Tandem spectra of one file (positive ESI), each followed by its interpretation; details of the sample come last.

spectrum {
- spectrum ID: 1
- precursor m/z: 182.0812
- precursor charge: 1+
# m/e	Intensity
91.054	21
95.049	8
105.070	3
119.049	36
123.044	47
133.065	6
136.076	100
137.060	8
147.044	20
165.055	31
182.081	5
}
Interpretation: Putatively Tyrosine (C9H11NO3, [M+H]+): NC(Cc1ccc(O)cc1)C(=O)O. Elutes at 1.2 min.
Assigned peaks: 182.081 = C9H12NO3+ precursor | 165.055 = C9H9O3+ loss of NH3 | 147.044 = C9H7O2+ loss of H2O + NH3 | 136.076 = C8H10NO+ loss of CH2O2 | 123.044 = C7H7O2+ loss of C2H5NO | 119.049 = C8H7O+ loss of CH5NO2 | 95.049 = C6H7O+ loss of C3H5NO2 | 91.054 = C7H7+ loss of C2H5NO3

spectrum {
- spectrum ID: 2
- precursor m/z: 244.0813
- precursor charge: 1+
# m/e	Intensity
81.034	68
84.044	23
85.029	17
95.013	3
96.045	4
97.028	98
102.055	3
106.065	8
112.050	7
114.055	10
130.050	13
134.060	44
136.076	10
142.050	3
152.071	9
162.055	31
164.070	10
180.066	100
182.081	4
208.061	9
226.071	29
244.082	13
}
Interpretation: Composition C10H14NO6+; not identified further. Confidence 0.99. Elutes at 1.4 min.
Assigned peaks: 244.082 = C10H14NO6+ precursor | 226.071 = C10H12NO5+ loss of H2O | 208.061 = C10H10NO4+ loss of 2 H2O | 182.081 = C9H12NO3+ loss of CH2O3 | 180.066 = C9H10NO3+ loss of CH2O2 + H2O | 164.070 = C9H10NO2+ loss of CH4O4 | 162.055 = C9H8NO2+ loss of CH6O4 | 152.071 = C8H10NO2+ loss of C2H4O4 | 136.076 = C8H10NO+ loss of C2H4O5 | 134.060 = C8H8NO+ loss of C2H6O5 | 130.050 = C5H8NO3+ loss of C5H6O3 | 114.055 = C5H8NO2+ loss of C5H6O4 | 106.065 = C7H8N+ loss of C3H6O6 | 97.028 = C5H5O2+ loss of C5H9NO4 | 96.045 = C5H6NO+ loss of C5H8O5 | 85.029 = C4H5O2+ loss of C6H9NO4 | 84.044 = C4H6NO+ loss of C6H8O5 | 81.034 = C5H5O+ loss of C5H9NO5

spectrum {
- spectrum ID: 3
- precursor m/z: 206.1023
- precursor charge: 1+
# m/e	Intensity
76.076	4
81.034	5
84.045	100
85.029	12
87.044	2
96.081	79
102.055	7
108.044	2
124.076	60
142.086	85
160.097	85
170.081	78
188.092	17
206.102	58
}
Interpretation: Composition C8H16NO5+; not identified further. Confidence 1.00. Elutes at 1.5 min.
Assigned peaks: 206.102 = C8H16NO5+ precursor | 188.092 = C8H14NO4+ loss of H2O | 170.081 = C8H12NO3+ loss of 2 H2O | 160.097 = C7H14NO3+ loss of CH2O2 | 142.086 = C7H12NO2+ loss of CH2O2 + H2O | 124.076 = C7H10NO+ loss of CH6O4 | 102.055 = C4H8NO2+ loss of C4H8O3 | 96.081 = C6H10N+ loss of C2H6O5 | 85.029 = C4H5O2+ loss of C4H11NO3 | 84.045 = C4H6NO+ loss of C4H10O4 | 81.034 = C5H5O+ loss of C3H11NO4 | 76.076 = C3H10NO+ loss of C5H6O4

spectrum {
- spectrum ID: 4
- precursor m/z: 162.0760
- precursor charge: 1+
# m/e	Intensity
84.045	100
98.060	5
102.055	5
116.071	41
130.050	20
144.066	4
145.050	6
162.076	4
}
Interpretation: [M+H]+, C6H11NO4, OC(=O)C(N)CCC(=O)OC, Glutamic acid gamma methyl ester [level 2]. Elutes at 1.4 min.
Assigned peaks: 162.076 = C6H12NO4+ precursor | 145.050 = C6H9O4+ loss of NH3 | 144.066 = C6H10NO3+ loss of H2O | 130.050 = C5H8NO3+ loss of CH4O | 116.071 = C5H10NO2+ loss of CH2O2 | 102.055 = C4H8NO2+ from *CCC(N)C(=O)O | 98.060 = C5H8NO+ loss of CH2O2 + H2O | 84.045 = C4H6NO+ loss of C2H6O3

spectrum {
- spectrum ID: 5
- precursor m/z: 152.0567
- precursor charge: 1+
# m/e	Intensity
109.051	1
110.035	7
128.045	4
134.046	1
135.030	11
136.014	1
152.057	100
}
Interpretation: guanine, C5H5N5O, [M+H]+, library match (level 2). SMILES Nc1nc(O)c2[nH]cnc2n1. Elutes at 1.2 min.
Assigned peaks: 152.057 = C5H6N5O+ precursor | 135.030 = C5H3N4O+ loss of NH3 | 134.046 = C5H4N5+ loss of H2O | 110.035 = C4H4N3O+ loss of CH2N2 | 109.051 = C4H5N4+ loss of HNCO

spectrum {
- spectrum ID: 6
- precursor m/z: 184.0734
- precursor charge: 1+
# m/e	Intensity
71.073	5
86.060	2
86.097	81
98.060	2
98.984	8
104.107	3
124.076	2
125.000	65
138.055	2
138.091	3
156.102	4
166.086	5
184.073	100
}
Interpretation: Level 2: Phosphocholine | C5H15NO4P | [M]+ | C[N+](C)(C)CCOP(=O)(O)O. Class: Organonitrogen compounds. Elutes at 1.5 min.
Assigned peaks: 184.073 = C5H15NO4P+ precursor | 125.000 = C2H6O4P+ loss of C3H9N | 104.107 = C5H14NO+ choline | 98.984 = H4O4P+ loss of C5H11N | 86.097 = C5H12N+ loss of H3PO4

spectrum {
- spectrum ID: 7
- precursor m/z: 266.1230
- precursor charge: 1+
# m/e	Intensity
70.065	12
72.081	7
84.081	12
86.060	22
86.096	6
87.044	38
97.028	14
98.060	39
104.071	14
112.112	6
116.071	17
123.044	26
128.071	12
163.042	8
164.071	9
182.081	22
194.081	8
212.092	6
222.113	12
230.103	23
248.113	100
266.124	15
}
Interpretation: Likely formula C10H19NO7 ([M+H]+, ion C10H20NO7+). Confidence 0.96. Elutes at 1.2 min.
Assigned peaks: 266.124 = C10H20NO7+ precursor | 248.113 = C10H18NO6+ loss of H2O | 230.103 = C10H16NO5+ loss of 2 H2O | 212.092 = C10H14NO4+ loss of 3 H2O | 194.081 = C10H12NO3+ loss of H8O4 | 182.081 = C9H12NO3+ loss of CH8O4 | 164.071 = C9H10NO2+ loss of CH10O5 | 128.071 = C6H10NO2+ loss of C4H10O5 | 123.044 = C7H7O2+ loss of C3H13NO5 | 116.071 = C5H10NO2+ loss of C5H10O5 | 112.112 = C7H14N+ loss of C3H6O7 | 104.071 = C4H10NO2+ loss of C6H10O5 | 98.060 = C5H8NO+ loss of C5H12O6 | 97.028 = C5H5O2+ loss of C5H15NO5 | 87.044 = C4H7O2+ loss of C6H13NO5 | 86.096 = C5H12N+ loss of C5H8O7 | 86.060 = C4H8NO+ loss of C6H12O6 | 84.081 = C5H10N+ loss of C5H10O7 | 72.081 = C4H10N+ loss of C6H10O7 | 70.065 = C4H8N+ loss of C6H12O7
Possible structures for C10H19NO7 [M+H]+ (probability): 1-[(3-carboxypropyl)amino]-1-deoxy-fructofuranose, O=C(O)CCCNCC1(O)OC(CO)C(O)C1O, p=30% | O=C(O)CCCNCC1(O)OCC(O)C(O)C1O, p=9% | O=C(O)CCCNC1C(O)OC(CO)C(O)C1O, p=6% | O=C(O)CCCNCC(=O)C(O)C(O)C(O)CO, p=4% | O=C(O)CCCNCC1OC(O)(CO)C(O)C1O, p=3% | not listed, p=48%

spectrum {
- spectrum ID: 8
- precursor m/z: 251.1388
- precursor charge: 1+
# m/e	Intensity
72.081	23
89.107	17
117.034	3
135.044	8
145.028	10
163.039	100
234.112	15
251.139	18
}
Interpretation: Putatively Caffeoyl putrescin (C13H18N2O3, [M+H]+): NCCCCNC(=O)C=Cc1ccc(O)c(O)c1. Elutes at 1.3 min.
Assigned peaks: 251.139 = C13H19N2O3+ precursor | 234.112 = C13H16NO3+ loss of NH3 | 163.039 = C9H7O3+ caffeoyl acylium | 135.044 = C8H7O2+ from *C=Cc1ccc(O)c(O)c1 | 117.034 = C8H5O+ loss of C5H14N2O2 | 89.107 = C4H13N2+ from *NCCCCN | 72.081 = C4H10N+ from *CCCCN

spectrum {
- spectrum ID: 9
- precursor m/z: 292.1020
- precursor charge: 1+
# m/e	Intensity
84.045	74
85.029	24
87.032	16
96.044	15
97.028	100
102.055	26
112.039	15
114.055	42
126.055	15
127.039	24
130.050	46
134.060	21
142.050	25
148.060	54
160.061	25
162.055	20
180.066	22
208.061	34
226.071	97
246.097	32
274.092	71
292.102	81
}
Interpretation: Composition C11H18NO8+; not identified further. Likely class: Carboxylic acids and derivatives. Confidence 1.00. Elutes at 1.2 min.
Assigned peaks: 292.102 = C11H18NO8+ precursor | 274.092 = C11H16NO7+ loss of H2O | 246.097 = C10H16NO6+ loss of CH2O2 | 226.071 = C10H12NO5+ loss of CH6O3 | 208.061 = C10H10NO4+ loss of CH8O4 | 180.066 = C9H10NO3+ loss of C2H8O5 | 162.055 = C9H8NO2+ loss of C2H10O6 | 160.061 = C6H10NO4+ loss of C5H8O4 | 148.060 = C5H10NO4+ loss of C6H8O4 | 142.050 = C6H8NO3+ loss of C5H10O5 | 134.060 = C8H8NO+ loss of C3H10O7 | 130.050 = C5H8NO3+ loss of C6H10O5 | 127.039 = C6H7O3+ loss of C5H11NO5 | 126.055 = C6H8NO2+ loss of C5H10O6 | 114.055 = C5H8NO2+ loss of C6H10O6 | 112.039 = C5H6NO2+ loss of C6H12O6 | 102.055 = C4H8NO2+ loss of C7H10O6 | 97.028 = C5H5O2+ loss of C6H13NO6 | 96.044 = C5H6NO+ loss of C6H12O7 | 85.029 = C4H5O2+ | 84.045 = C4H6NO+

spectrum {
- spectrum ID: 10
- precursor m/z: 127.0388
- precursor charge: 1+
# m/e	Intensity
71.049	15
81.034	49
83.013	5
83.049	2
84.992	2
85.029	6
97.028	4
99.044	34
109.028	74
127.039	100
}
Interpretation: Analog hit: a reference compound | Cc1cc(O)c(C)o1 | [M+H]+ | delta +13.9793 | +O -H2. So [M+H]+ of C6H6O3. Likely change: CH2 oxidized to a carbonyl. Treat the relationship as a lead only. Elutes at 1.5 min.
Assigned peaks: 127.039 = C6H7O3+ precursor | 109.028 = C6H5O2+ loss of H2O | 99.044 = C5H7O2+ loss of CO | 85.029 = C4H5O2+ loss of C2H2O | 84.992 = C3HO3+ loss of C3H6 | 83.013 = C4H3O2+ loss of C2H4O | 81.034 = C5H5O+ loss of CH2O2 | 71.049 = C4H7O+ loss of C2O2

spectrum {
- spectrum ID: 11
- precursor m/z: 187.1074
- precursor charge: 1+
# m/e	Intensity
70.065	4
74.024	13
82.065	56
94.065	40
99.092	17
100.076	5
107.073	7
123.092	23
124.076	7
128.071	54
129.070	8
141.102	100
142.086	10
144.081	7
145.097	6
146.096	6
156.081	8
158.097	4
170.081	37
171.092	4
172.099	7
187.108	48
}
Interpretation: Composition C8H15N2O3+; not identified further. Confidence 0.99. Elutes at 1.2 min.
Assigned peaks: 187.108 = C8H15N2O3+ precursor | 170.081 = C8H12NO3+ loss of NH3 | 145.097 = C6H13N2O2+ loss of C2H2O | 142.086 = C7H12NO2+ loss of CH3NO | 141.102 = C7H13N2O+ loss of CH2O2 | 128.071 = C6H10NO2+ loss of C2H5NO | 124.076 = C7H10NO+ loss of CH5NO2 | 123.092 = C7H11N2+ loss of CH2O2 + H2O | 100.076 = C5H10NO+ loss of C3H5NO2 | 99.092 = C5H11N2+ loss of C3H4O3 | 94.065 = C6H8N+ loss of C2H7NO3 | 82.065 = C5H8N+ loss of C3H7NO3 | 74.024 = C2H4NO2+ loss of C6H11NO | 70.065 = C4H8N+ loss of C4H7NO3

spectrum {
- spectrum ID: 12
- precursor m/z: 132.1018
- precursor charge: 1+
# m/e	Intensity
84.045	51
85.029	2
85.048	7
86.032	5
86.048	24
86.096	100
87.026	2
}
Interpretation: Likely formula C6H13NO2 ([M+H]+, ion C6H14NO2+). Likely class: Carboxylic acids and derivatives. Confidence 0.98. Elutes at 1.4 min.
Assigned peaks: 86.096 = C5H12N+ loss of CH2O2 | 84.045 = C4H6NO+ loss of C2H8O
Possible structures for C6H13NO2 [M+H]+ (probability): Leucine, CC(C)CC(N)C(=O)O, p=16% | Isoleucine, CCC(C)C(N)C(=O)O, p=5% | not listed, p=79%

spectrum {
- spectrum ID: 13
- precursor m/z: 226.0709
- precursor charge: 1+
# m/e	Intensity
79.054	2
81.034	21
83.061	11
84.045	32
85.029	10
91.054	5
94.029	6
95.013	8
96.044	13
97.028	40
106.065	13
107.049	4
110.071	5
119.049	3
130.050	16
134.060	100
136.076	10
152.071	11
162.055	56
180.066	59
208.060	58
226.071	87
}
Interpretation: Composition C10H12NO5+; not identified further. Confidence 1.00. Elutes at 1.5 min.
Assigned peaks: 226.071 = C10H12NO5+ precursor | 208.060 = C10H10NO4+ loss of H2O | 180.066 = C9H10NO3+ loss of CH2O2 | 162.055 = C9H8NO2+ loss of CH2O2 + H2O | 152.071 = C8H10NO2+ loss of C2H2O3 | 136.076 = C8H10NO+ loss of C2H2O4 | 134.060 = C8H8NO+ loss of C2H4O4 | 130.050 = C5H8NO3+ loss of C5H4O2 | 107.049 = C7H7O+ loss of C3H5NO4 | 106.065 = C7H8N+ loss of C3H4O5 | 97.028 = C5H5O2+ loss of C5H7NO3 | 96.044 = C5H6NO+ loss of C5H6O4 | 95.013 = C5H3O2+ loss of C5H9NO3 | 94.029 = C5H4NO+ loss of C5H8O4 | 91.054 = C7H7+ loss of C3H5NO5 | 85.029 = C4H5O2+ loss of C6H7NO3 | 84.045 = C4H6NO+ loss of C6H6O4 | 81.034 = C5H5O+ loss of C5H7NO4

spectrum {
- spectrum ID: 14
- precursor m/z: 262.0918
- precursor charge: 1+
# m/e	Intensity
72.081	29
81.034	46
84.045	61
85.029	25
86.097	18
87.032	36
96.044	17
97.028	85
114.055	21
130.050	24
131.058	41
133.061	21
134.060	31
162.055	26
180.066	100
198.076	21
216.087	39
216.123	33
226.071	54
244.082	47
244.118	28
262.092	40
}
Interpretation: Composition C10H16NO7+; not identified further. Confidence 0.94. Elutes at 1.2 min.
Assigned peaks: 262.092 = C10H16NO7+ precursor | 244.082 = C10H14NO6+ loss of H2O | 226.071 = C10H12NO5+ loss of 2 H2O | 216.087 = C9H14NO5+ loss of CH2O2 | 198.076 = C9H12NO4+ loss of CH2O2 + H2O | 180.066 = C9H10NO3+ loss of CH6O4 | 162.055 = C9H8NO2+ loss of CH8O5 | 134.060 = C8H8NO+ loss of C2H8O6 | 130.050 = C5H8NO3+ loss of C5H8O4 | 114.055 = C5H8NO2+ loss of C5H8O5 | 97.028 = C5H5O2+ loss of C5H11NO5 | 96.044 = C5H6NO+ loss of C5H10O6 | 86.097 = C5H12N+ loss of C5H4O7 | 85.029 = C4H5O2+ loss of C6H11NO5 | 84.045 = C4H6NO+ loss of C6H10O6 | 81.034 = C5H5O+ loss of C5H11NO6 | 72.081 = C4H10N+ loss of C6H6O7

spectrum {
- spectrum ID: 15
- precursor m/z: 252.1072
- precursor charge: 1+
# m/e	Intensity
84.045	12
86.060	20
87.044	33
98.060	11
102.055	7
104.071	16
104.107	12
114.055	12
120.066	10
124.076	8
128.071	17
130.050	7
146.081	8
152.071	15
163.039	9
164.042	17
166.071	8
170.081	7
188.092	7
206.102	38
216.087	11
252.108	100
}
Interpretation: Likely formula C9H17NO7 ([M+H]+, ion C9H18NO7+). Likely class: Carboxylic acids and derivatives. Confidence 1.00. Elutes at 1.4 min.
Assigned peaks: 252.108 = C9H18NO7+ precursor | 216.087 = C9H14NO5+ loss of 2 H2O | 206.102 = C8H16NO5+ loss of CH2O2 | 188.092 = C8H14NO4+ loss of CH2O2 + H2O | 170.081 = C8H12NO3+ loss of CH6O4 | 166.071 = C5H12NO5+ loss of C4H6O2 | 163.039 = C9H7O3+ loss of H11NO4 | 152.071 = C8H10NO2+ loss of CH8O5 | 146.081 = C6H12NO3+ loss of C3H6O4 | 130.050 = C5H8NO3+ loss of C4H10O4 | 128.071 = C6H10NO2+ loss of C3H8O5 | 124.076 = C7H10NO+ loss of C2H8O6 | 120.066 = C4H10NO3+ loss of C5H8O4 | 114.055 = C5H8NO2+ loss of C4H10O5 | 104.107 = C5H14NO+ loss of C4H4O6 | 104.071 = C4H10NO2+ loss of C5H8O5 | 102.055 = C4H8NO2+ loss of C5H10O5 | 98.060 = C5H8NO+ loss of C4H10O6 | 87.044 = C4H7O2+ loss of C5H11NO5 | 86.060 = C4H8NO+ loss of C5H10O6 | 84.045 = C4H6NO+ loss of C5H12O6
Possible structures for C9H17NO7 [M+H]+ (probability): O=C(O)CCC(NCC(O)C(O)CO)C(=O)O, p=13% | not listed, p=87%

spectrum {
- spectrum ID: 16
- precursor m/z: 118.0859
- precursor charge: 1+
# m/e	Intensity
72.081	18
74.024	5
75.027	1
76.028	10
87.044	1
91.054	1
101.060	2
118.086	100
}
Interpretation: Composition C5H12NO2+; not identified further. Likely class: Carboxylic acids and derivatives. Confidence 1.00. Elutes at 1.5 min.
Assigned peaks: 118.086 = C5H12NO2+ precursor | 101.060 = C5H9O2+ loss of NH3 | 87.044 = C4H7O2+ loss of CH5N | 74.024 = C2H4NO2+ loss of C3H8 | 72.081 = C4H10N+ loss of CH2O2

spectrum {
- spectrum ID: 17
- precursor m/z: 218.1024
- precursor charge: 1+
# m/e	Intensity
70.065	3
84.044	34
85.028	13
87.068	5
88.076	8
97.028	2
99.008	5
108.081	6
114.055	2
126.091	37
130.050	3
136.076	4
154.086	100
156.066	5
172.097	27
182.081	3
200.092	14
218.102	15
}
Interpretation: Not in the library, but it fragments like a known compound (CC(NC(CCC(=O)O)C(=O)O)C(=O)O) offset by -1.9793 = +CH2 -O. Ion C9H16NO5+, neutral C9H15NO5. The scaffold is a hypothesis. Elutes at 1.5 min.
Assigned peaks: 218.102 = C9H16NO5+ precursor | 200.092 = C9H14NO4+ loss of H2O | 182.081 = C9H12NO3+ loss of 2 H2O | 172.097 = C8H14NO3+ loss of CH2O2 | 156.066 = C7H10NO3+ loss of C2H6O2 | 154.086 = C8H12NO2+ loss of CH2O2 + H2O | 126.091 = C7H12NO+ loss of C2H4O4 | 108.081 = C7H10N+ loss of C2H6O5 | 88.076 = C4H10NO+ loss of C5H6O4 | 85.028 = C4H5O2+ loss of C5H11NO3 | 84.044 = C4H6NO+ loss of C5H10O4

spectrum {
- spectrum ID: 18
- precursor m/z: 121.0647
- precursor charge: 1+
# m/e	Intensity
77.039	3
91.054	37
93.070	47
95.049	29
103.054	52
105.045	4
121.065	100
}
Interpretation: Composition C8H9O+; not identified further. Confidence 1.00. Elutes at 1.2 min.
Assigned peaks: 121.065 = C8H9O+ precursor | 103.054 = C8H7+ loss of H2O | 95.049 = C6H7O+ loss of C2H2 | 93.070 = C7H9+ loss of CO | 91.054 = C7H7+ loss of CH2O | 77.039 = C6H5+ loss of C2H4O

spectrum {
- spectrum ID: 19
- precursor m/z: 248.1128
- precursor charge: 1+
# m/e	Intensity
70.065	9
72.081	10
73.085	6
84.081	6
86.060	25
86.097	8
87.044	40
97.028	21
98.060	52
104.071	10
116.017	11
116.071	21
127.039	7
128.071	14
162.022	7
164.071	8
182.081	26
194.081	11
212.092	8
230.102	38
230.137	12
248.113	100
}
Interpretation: Composition C10H18NO6+; not identified further. Confidence 1.00. Elutes at 1.3 min.
Assigned peaks: 248.113 = C10H18NO6+ precursor | 230.102 = C10H16NO5+ loss of H2O | 212.092 = C10H14NO4+ loss of 2 H2O | 194.081 = C10H12NO3+ loss of 3 H2O | 182.081 = C9H12NO3+ loss of CH6O3 | 164.071 = C9H10NO2+ loss of CH8O4 | 128.071 = C6H10NO2+ loss of C4H8O4 | 127.039 = C6H7O3+ loss of C4H11NO3 | 116.071 = C5H10NO2+ loss of C5H8O4 | 104.071 = C4H10NO2+ loss of C6H8O4 | 98.060 = C5H8NO+ loss of C5H10O5 | 97.028 = C5H5O2+ loss of C5H13NO4 | 87.044 = C4H7O2+ loss of C6H11NO4 | 86.097 = C5H12N+ loss of C5H6O6 | 86.060 = C4H8NO+ loss of C6H10O5 | 84.081 = C5H10N+ loss of C5H8O6 | 72.081 = C4H10N+ loss of C6H8O6 | 70.065 = C4H8N+ loss of C6H10O6

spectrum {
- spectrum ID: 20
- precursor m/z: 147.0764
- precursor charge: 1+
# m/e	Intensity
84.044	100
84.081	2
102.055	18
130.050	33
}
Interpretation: Neutral formula C5H10N2O3 ([M+H]+); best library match Glutamine, SMILES N=C(O)CCC(N)C(=O)O. Belongs to Organic acids and derivatives / Carboxylic acids and derivatives. Elutes at 1.4 min.
Assigned peaks: 130.050 = C5H8NO3+ loss of NH3 | 102.055 = C4H8NO2+ loss of CH3NO | 84.044 = C4H6NO+ loss of CH5NO2

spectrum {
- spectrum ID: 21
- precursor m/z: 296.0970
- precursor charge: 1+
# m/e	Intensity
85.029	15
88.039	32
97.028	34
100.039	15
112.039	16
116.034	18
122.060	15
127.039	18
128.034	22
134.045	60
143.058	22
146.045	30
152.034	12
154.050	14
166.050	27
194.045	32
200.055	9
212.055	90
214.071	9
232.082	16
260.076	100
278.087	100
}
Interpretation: Likely formula C10H17NO9 ([M+H]+, ion C10H18NO9+). Likely class: Carboxylic acids and derivatives. Confidence 1.00. Elutes at 1.5 min.
Assigned peaks: 278.087 = C10H16NO8+ loss of H2O | 260.076 = C10H14NO7+ loss of 2 H2O | 232.082 = C9H14NO6+ loss of CH2O2 + H2O | 214.071 = C9H12NO5+ loss of CH6O4 | 212.055 = C9H10NO5+ loss of CH8O4 | 200.055 = C8H10NO5+ loss of C2H8O4 | 194.045 = C9H8NO4+ loss of CH10O5 | 166.050 = C8H8NO3+ loss of C2H10O6 | 154.050 = C7H8NO3+ loss of C3H10O6 | 152.034 = C7H6NO3+ loss of C3H12O6 | 146.045 = C5H8NO4+ loss of C5H10O5 | 134.045 = C4H8NO4+ loss of C6H10O5 | 128.034 = C5H6NO3+ loss of C5H12O6 | 127.039 = C6H7O3+ loss of C4H11NO6 | 122.060 = C7H8NO+ loss of C3H10O8 | 116.034 = C4H6NO3+ loss of C6H12O6 | 112.039 = C5H6NO2+ loss of C5H12O7 | 100.039 = C4H6NO2+ loss of C6H12O7 | 97.028 = C5H5O2+ loss of C5H13NO7 | 88.039 = C3H6NO2+ | 85.029 = C4H5O2+
Possible structures for C10H17NO9 [M+H]+ (probability): O=C(O)CC(NCC(=O)C(O)C(O)C(O)CO)C(=O)O, p=27% | O=C(O)CC(NCC1(O)OC(CO)C(O)C1O)C(=O)O, p=6% | not listed, p=67%

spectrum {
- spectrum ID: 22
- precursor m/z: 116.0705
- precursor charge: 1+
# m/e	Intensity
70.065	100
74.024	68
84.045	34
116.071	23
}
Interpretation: Composition C5H10NO2+; not identified further. Likely class: Carboxylic acids and derivatives. Confidence 1.00. Elutes at 1.2 min.
Assigned peaks: 116.071 = C5H10NO2+ precursor | 84.045 = C4H6NO+ loss of CH4O | 74.024 = C2H4NO2+ loss of C3H6 | 70.065 = C4H8N+ loss of CH2O2

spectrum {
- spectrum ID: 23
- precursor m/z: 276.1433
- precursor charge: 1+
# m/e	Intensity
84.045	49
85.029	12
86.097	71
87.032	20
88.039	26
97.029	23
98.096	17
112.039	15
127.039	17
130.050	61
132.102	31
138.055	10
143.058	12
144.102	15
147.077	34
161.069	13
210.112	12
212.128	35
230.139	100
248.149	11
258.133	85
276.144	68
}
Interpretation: Ion formula probably C12H22NO6+. Confidence 0.80. Elutes at 1.2 min.
Assigned peaks: 276.144 = C12H22NO6+ precursor | 258.133 = C12H20NO5+ loss of H2O | 248.149 = C11H22NO5+ loss of CO | 230.139 = C11H20NO4+ loss of CH2O2 | 212.128 = C11H18NO3+ loss of CH2O2 + H2O | 210.112 = C11H16NO3+ loss of CH6O3 | 144.102 = C7H14NO2+ loss of C5H8O4 | 138.055 = C7H8NO2+ loss of C5H14O4 | 132.102 = C6H14NO2+ loss of C6H8O4 | 130.050 = C5H8NO3+ loss of C7H14O3 | 127.039 = C6H7O3+ loss of C6H15NO3 | 112.039 = C5H6NO2+ loss of C7H16O4 | 98.096 = C6H12N+ loss of C6H10O6 | 97.029 = C5H5O2+ loss of C7H17NO4 | 88.039 = C3H6NO2+ loss of C9H16O4 | 86.097 = C5H12N+ loss of C7H10O6 | 85.029 = C4H5O2+ loss of C8H17NO4 | 84.045 = C4H6NO+ loss of C8H16O5

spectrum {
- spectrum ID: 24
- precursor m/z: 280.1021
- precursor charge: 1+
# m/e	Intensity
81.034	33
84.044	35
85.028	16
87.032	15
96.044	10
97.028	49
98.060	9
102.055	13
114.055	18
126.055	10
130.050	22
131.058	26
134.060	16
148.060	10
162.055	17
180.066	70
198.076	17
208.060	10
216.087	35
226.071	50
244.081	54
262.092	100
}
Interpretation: Likely formula C10H17NO8 ([M+H]+, ion C10H18NO8+). Likely class: Carboxylic acids and derivatives. Confidence 0.98. Elutes at 1.5 min.
Assigned peaks: 262.092 = C10H16NO7+ loss of H2O | 244.081 = C10H14NO6+ loss of 2 H2O | 226.071 = C10H12NO5+ loss of 3 H2O | 216.087 = C9H14NO5+ loss of CH2O2 + H2O | 208.060 = C10H10NO4+ loss of H8O4 | 198.076 = C9H12NO4+ loss of CH6O4 | 180.066 = C9H10NO3+ loss of CH8O5 | 162.055 = C9H8NO2+ loss of CH10O6 | 148.060 = C5H10NO4+ loss of C5H8O4 | 134.060 = C8H8NO+ loss of C2H10O7 | 130.050 = C5H8NO3+ loss of C5H10O5 | 126.055 = C6H8NO2+ loss of C4H10O6 | 114.055 = C5H8NO2+ loss of C5H10O6 | 102.055 = C4H8NO2+ loss of C6H10O6 | 98.060 = C5H8NO+ loss of C5H10O7 | 97.028 = C5H5O2+ loss of C5H13NO6 | 96.044 = C5H6NO+ loss of C5H12O7 | 85.028 = C4H5O2+ loss of C6H13NO6 | 84.044 = C4H6NO+ loss of C6H12O7 | 81.034 = C5H5O+ loss of C5H13NO7
Possible structures for C10H17NO8 [M+H]+ (probability): O=C(O)CCC(NCC1(O)OCC(O)C1O)C(=O)O (in silico), p=7% | O=C(O)CCC(NCC(=O)C(O)C(O)CO)C(=O)O (in silico), p=4% | NC(CCC(=O)O)C(=O)OCC1OC(O)C(O)C1O, p=4% | not listed, p=85%

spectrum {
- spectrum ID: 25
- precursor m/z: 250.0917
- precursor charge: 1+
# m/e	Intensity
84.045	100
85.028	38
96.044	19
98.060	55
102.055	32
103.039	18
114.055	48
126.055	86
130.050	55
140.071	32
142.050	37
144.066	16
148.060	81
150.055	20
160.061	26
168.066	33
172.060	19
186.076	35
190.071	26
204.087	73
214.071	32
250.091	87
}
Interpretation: Likely formula C9H15NO7 ([M+H]+, ion C9H16NO7+). Likely class: Carboxylic acids and derivatives. Confidence 0.91. Elutes at 1.4 min.
Assigned peaks: 250.091 = C9H16NO7+ precursor | 214.071 = C9H12NO5+ loss of 2 H2O | 204.087 = C8H14NO5+ loss of CH2O2 | 190.071 = C7H12NO5+ loss of C2H4O2 | 186.076 = C8H12NO4+ loss of CH2O2 + H2O | 172.060 = C7H10NO4+ loss of C2H6O3 | 168.066 = C8H10NO3+ loss of CH6O4 | 160.061 = C6H10NO4+ loss of C3H6O3 | 150.055 = C8H8NO2+ loss of CH8O5 | 148.060 = C5H10NO4+ loss of C4H6O3 | 144.066 = C6H10NO3+ loss of C3H6O4 | 142.050 = C6H8NO3+ loss of C3H8O4 | 140.071 = C7H10NO2+ loss of C2H6O5 | 130.050 = C5H8NO3+ loss of C4H8O4 | 126.055 = C6H8NO2+ loss of C3H8O5 | 114.055 = C5H8NO2+ loss of C4H8O5 | 103.039 = C4H7O3+ loss of C5H9NO4 | 102.055 = C4H8NO2+ loss of C5H8O5 | 98.060 = C5H8NO+ loss of C4H8O6 | 96.044 = C5H6NO+ loss of C4H10O6 | 85.028 = C4H5O2+ loss of C5H11NO5 | 84.045 = C4H6NO+ loss of C5H10O6
Possible structures for C9H15NO7 [M+H]+ (probability): O=C(O)CCC(NCCC(O)C(=O)O)C(=O)O (in silico), p=15% | CC(N=CC1(O)OCC(O)C(O)C1O)C(=O)O, p=3% | O=C(O)CCC(NCC(O)CC(=O)O)C(=O)O (in silico), p=3% | not listed, p=79%

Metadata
Organism or sample type: Solanum lycopersicum
Mass spectrometer: Q Exactive
Material: Endocarp
Extract: methanol-water (1:1)
Method: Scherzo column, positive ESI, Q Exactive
Data set: Tomato Endophyte Positive Mode
